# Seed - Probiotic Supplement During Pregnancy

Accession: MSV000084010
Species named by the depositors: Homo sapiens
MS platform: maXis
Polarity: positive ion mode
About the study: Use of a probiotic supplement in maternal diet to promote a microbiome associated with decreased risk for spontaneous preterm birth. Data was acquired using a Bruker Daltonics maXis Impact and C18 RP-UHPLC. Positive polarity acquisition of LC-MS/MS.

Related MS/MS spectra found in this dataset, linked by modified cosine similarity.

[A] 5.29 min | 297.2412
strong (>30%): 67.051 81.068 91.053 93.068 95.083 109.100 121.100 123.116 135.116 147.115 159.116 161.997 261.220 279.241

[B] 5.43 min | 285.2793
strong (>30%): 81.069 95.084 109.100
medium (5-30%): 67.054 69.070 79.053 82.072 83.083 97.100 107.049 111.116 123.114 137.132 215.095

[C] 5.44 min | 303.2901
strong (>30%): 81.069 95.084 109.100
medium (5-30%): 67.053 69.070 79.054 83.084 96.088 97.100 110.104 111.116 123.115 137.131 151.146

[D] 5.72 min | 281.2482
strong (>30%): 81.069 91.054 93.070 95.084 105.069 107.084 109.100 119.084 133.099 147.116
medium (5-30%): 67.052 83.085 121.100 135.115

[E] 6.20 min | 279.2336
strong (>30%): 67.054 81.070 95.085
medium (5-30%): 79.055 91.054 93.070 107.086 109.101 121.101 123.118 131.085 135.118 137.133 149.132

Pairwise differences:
D - E: 2.015 (+H2)
B - E: 6.046 (+H6)
C - E: 24.057 (+H8O)
A - E: 18.008 (+H2O)

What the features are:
E: FA 18:3, C18H30O2, [M+H]+ (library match).
D: Composition C18H33O2+; not identified further.
B: Composition C18H37O2+; not identified further.
C: Main product ions: 109.100 C8H13+, 95.084 C7H11+, 81.069 C6H9+. Likely formula C18H38O3 ([M+H]+, ion C18H39O3+).
A: Fragments: 159.116 C12H15+, 121.100 C9H13+, 109.100 C8H13+, 81.068 C6H9+. Composition C18H33O3+; not identified further.
